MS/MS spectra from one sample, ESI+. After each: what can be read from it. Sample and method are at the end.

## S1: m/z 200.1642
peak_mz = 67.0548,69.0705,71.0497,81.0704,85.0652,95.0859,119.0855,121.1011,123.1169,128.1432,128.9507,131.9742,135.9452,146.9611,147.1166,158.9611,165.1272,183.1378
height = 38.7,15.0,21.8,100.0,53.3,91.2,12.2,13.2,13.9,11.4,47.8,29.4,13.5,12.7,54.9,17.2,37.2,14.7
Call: Ion formula C11H22NO2+; adduct and structure open. Confidence 0.96. Retention 3.4 min.

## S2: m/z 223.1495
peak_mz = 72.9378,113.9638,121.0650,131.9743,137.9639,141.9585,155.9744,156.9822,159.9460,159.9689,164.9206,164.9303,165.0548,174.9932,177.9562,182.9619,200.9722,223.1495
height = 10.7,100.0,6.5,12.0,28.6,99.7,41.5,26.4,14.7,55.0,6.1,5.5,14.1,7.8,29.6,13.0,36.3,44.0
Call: Unknown. Retention 3.4 min.

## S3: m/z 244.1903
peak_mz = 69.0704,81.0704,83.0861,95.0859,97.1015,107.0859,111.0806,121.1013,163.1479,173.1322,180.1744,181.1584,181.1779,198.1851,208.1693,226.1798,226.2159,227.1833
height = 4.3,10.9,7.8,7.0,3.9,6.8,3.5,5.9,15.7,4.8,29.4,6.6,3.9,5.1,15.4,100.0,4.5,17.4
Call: Likely formula C13H25NO3 ([M+H]+, ion C13H26NO3+). Likely class: Fatty Acyls. Confidence 0.97. Retention 3.8 min.
Ranked candidates for C13H25NO3 [M+H]+: 21% 13-amino-13-oxotridecanoic acid, NC(=O)CCCCCCCCCCCC(=O)O (in silico); 79% other

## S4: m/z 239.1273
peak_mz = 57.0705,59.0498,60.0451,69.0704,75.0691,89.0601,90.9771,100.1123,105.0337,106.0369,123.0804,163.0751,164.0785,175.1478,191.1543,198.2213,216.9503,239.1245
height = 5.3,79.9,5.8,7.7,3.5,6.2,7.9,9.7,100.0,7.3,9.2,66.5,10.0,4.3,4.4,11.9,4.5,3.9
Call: Likely formula C13H18O4 ([M+H]+, ion C13H19O4+). Likely class: Benzene and substituted derivatives. Confidence 0.97. Retention 3.9 min.
Ranked candidates for C13H18O4 [M+H]+: 5% 1-(1-hydroxypropan-2-yloxy)propan-2-yl benzoate, CC(CO)OCC(C)OC(=O)c1ccccc1; 4% 3-(3-hydroxypropoxy)propyl benzoate, O=C(OCCCOCCCO)c1ccccc1; 3% 1-(2-hydroxypropoxy)propan-2-yl benzoate, CC(O)COCC(C)OC(=O)c1ccccc1; 88% other

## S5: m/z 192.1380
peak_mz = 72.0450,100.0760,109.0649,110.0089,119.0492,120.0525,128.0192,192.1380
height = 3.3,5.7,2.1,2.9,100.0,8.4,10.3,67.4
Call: Ion formula C12H18NO+; adduct and structure open. Likely class: Benzene and substituted derivatives. Confidence 1.00. Retention 4.0 min.

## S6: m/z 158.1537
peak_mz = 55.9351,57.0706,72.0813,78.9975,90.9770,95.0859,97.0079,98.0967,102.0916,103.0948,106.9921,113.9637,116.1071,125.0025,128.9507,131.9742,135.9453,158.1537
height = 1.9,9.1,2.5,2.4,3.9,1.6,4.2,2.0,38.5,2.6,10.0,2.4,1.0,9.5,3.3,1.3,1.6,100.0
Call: Ion formula C9H20NO+; adduct and structure open. Confidence 1.00. Retention 4.1 min.

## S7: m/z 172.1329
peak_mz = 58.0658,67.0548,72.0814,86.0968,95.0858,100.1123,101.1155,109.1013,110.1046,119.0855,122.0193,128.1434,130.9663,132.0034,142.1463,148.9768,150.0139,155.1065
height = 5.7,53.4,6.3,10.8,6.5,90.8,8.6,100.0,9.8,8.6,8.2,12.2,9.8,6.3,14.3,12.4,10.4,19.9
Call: Peaks explained: 155.1065 C9H15O2+, 119.0855 C9H11+, 109.1013 C8H13+, 95.0858 C7H11+, 67.0548 C5H7+. Ion formula C9H18NO2+; adduct and structure open. Confidence 1.00. Retention 4.1 min.

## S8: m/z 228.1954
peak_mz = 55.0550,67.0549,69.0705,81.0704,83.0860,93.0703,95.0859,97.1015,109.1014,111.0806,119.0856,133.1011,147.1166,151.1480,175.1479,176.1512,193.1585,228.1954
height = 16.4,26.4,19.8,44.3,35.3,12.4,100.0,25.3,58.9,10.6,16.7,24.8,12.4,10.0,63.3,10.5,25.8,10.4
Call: Ion formula C13H26NO2+; adduct and structure open. Likely class: Fatty Acyls. Confidence 1.00. Retention 4.2 min.

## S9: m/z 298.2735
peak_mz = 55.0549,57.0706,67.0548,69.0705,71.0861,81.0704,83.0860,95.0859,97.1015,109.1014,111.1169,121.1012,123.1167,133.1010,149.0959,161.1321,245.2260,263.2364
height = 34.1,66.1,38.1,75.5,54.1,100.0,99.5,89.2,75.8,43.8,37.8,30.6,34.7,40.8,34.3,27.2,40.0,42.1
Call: Fragment formulas: 97.1015 C7H13+, 95.0859 C7H11+, 83.0860 C6H11+, 81.0704 C6H9+, 69.0705 C5H9+, 57.0706 C4H9+. Ion formula C18H36NO2+; adduct and structure open. Confidence 1.00. Retention 4.6 min.

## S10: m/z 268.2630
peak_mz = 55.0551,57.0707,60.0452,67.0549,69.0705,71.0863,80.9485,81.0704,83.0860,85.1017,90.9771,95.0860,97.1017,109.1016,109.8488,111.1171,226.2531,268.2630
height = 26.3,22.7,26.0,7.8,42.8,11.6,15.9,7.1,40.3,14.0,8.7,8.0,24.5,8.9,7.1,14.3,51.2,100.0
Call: Likely formula C17H33NO ([M+H]+, ion C17H34NO+). Confidence 0.76. Retention 4.6 min.
Ranked candidates for C17H33NO [M+H]+: 26% N-[(E)-pentadec-2-enyl]acetamide, CCCCCCCCCCCCC=CCNC(C)=O; 74% other

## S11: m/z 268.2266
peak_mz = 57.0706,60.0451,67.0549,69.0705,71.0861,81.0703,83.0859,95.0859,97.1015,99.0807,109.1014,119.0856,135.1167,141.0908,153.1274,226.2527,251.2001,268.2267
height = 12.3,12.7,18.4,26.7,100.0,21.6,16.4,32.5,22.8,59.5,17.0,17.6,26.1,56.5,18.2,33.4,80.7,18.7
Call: Ion formula C16H30NO2+; adduct and structure open. Confidence 0.96. Retention 4.7 min.

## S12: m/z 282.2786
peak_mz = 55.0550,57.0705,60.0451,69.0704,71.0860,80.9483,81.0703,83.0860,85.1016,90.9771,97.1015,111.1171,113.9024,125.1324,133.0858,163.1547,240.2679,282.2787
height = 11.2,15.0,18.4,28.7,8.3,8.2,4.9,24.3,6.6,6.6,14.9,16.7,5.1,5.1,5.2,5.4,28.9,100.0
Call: Ion formula C18H36NO+; adduct and structure open. Confidence 1.00. Retention 4.9 min.
Ranked candidates: 26% N-[(E)-hexadec-2-enyl]acetamide, CCCCCCCCCCCCCC=CCNC(C)=O as [M+H]+; 8% N-[(2S,3R)-3-hydroxyhexadecan-2-yl]acetamide, CCCCCCCCCCCCCC(O)C(C)NC(C)=O as [M+H-H2O]+; 66% other

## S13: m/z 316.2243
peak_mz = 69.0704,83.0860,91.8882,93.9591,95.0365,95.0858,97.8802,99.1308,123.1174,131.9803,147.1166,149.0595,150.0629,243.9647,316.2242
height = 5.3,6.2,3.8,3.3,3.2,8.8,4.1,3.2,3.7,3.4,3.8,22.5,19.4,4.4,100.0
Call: Ion formula C18H31NNaO2+; adduct and structure open. This ion alone may not settle the call. Confidence 0.98. Retention 5.0 min.

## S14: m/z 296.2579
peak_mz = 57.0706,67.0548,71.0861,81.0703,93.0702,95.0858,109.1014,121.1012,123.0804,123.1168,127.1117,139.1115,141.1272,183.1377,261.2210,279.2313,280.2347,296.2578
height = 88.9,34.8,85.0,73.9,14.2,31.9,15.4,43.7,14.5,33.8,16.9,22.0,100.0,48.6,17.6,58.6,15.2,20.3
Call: Main product ions: 141.1272 C9H17O+, 57.0706 C4H9+. Ion formula C18H34NO2+; adduct and structure open. Confidence 1.00. Retention 5.4 min.

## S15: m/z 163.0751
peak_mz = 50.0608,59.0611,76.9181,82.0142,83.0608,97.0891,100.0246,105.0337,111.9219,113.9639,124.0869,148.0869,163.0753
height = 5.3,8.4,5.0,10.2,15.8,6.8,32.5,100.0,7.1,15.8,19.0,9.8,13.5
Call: Ion formula C10H11O2+; adduct and structure open. Possibly formed in the source. Confidence 0.99. Retention 5.6 min.

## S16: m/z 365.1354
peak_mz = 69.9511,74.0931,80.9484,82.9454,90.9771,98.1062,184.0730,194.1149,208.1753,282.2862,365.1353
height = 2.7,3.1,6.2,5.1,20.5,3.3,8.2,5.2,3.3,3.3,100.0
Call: Not annotated. Retention 5.6 min.

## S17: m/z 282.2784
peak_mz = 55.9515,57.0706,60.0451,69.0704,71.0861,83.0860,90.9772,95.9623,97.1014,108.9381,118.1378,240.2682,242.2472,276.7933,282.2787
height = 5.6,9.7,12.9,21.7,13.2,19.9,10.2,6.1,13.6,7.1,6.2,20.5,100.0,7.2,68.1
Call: Assigned ions: 242.2472 C15H32NO+, 69.0704 C5H9+. Ion formula C18H36NO+; adduct and structure open. Confidence 0.98. Retention 6.0 min.

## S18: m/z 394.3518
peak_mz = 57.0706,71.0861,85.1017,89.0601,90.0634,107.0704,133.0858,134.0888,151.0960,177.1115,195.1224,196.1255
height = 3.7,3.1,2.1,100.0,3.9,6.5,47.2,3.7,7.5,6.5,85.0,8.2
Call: Likely formula C21H44O5 ([M+NH4]+, ion C21H48NO5+). Likely class: Organooxygen compounds. Confidence 0.98. Retention 6.3 min.
Ranked candidates for C21H44O5 [M+NH4]+: 13% 2-[2-[2-(2-tridecoxyethoxy)ethoxy]ethoxy]ethanol, CCCCCCCCCCCCCOCCOCCOCCOCCO; 6% 2-[2-[2-(2-tridecan-7-yloxyethoxy)ethoxy]ethoxy]ethanol, CCCCCCC(CCCCCC)OCCOCCOCCOCCO; 4% CCCCCCCCCCCC(C)OCCOCCOCCOCCO (in silico); 77% other

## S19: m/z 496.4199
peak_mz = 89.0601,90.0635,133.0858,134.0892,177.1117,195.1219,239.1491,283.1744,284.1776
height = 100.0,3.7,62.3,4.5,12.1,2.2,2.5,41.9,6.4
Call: Likely formula C26H54O7 ([M+NH4]+, ion C26H58NO7+). Likely class: Organooxygen compounds. Confidence 0.91. Retention 6.6 min.
Ranked candidates for C26H54O7 [M+NH4]+: 30% 3,6,9,12,15,18-Hexaoxadotriacontan-1-ol, CCCCCCCCCCCCCCOCCOCCOCCOCCOCCOCCO; 7% CCCCCCCCCCCCC(C)OCCOCCOCCOCCOCCOCCO (in silico); 63% other

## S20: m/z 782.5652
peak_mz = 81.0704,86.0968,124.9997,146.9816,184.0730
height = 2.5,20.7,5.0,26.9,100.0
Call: Ion formula C42H82NNaO8P+; adduct and structure open. Likely class: Glycerophospholipids. Confidence 0.95. Retention 7.1 min.

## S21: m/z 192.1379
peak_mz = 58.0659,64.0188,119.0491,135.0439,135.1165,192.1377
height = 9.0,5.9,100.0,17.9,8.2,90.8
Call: Fragments: 135.1165 C10H15+, 119.0491 C8H7O+, 64.0188 C4H2N+, 58.0659 C3H8N+. Ion formula C12H18NO+; adduct and structure open. Confidence 1.00. Retention 7.2 min.

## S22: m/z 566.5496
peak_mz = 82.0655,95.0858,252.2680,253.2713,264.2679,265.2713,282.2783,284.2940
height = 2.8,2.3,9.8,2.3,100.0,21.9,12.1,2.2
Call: Lipid: Cer 18:1;O2/18:0 (C36H71NO3, [M+H]+). Double-bond positions are not determined. Retention 7.3 min.

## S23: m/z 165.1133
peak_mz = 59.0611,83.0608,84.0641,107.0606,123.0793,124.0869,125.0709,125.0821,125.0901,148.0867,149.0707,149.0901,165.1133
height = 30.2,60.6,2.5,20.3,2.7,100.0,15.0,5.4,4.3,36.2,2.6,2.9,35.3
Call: Peaks explained: 148.0867 C8H10N3+, 125.0821 C5H9N4+, 124.0869 C6H10N3+, 107.0606 C6H7N2+, 83.0608 C4H7N2+, 59.0611 C2H7N2+. Ion formula C8H13N4+; adduct and structure open. Confidence 1.00. Retention 8.2 min.

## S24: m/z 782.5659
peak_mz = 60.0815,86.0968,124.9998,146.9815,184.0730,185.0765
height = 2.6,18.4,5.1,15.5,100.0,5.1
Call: Ion formula C42H82NNaO8P+; adduct and structure open. Likely class: Glycerophospholipids. Confidence 0.95. Retention 8.2 min.

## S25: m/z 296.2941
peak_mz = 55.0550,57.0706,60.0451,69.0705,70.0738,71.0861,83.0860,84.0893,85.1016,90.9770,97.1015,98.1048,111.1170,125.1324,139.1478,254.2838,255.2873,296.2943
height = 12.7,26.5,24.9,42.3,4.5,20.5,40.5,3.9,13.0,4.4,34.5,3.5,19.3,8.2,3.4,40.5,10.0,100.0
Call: Ion formula C19H38NO+; adduct and structure open. Confidence 1.00. Retention 8.2 min.

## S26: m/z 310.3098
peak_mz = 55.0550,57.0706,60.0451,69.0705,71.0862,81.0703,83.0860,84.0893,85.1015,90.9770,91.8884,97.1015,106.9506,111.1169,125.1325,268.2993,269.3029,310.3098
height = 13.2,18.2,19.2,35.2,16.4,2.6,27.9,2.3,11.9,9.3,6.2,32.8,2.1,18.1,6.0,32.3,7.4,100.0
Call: Ion formula C20H40NO+; adduct and structure open. Confidence 1.00. Retention 8.3 min.
Ranked candidates for C20H39NO [M+H]+: 30% N-[(Z)-octadec-9-enyl]acetamide, CCCCCCCCC=CCCCCCCCCNC(C)=O; 70% other

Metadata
MS platform: Q Exactive
Study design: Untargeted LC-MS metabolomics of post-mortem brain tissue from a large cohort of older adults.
Run type: blank
Dataset: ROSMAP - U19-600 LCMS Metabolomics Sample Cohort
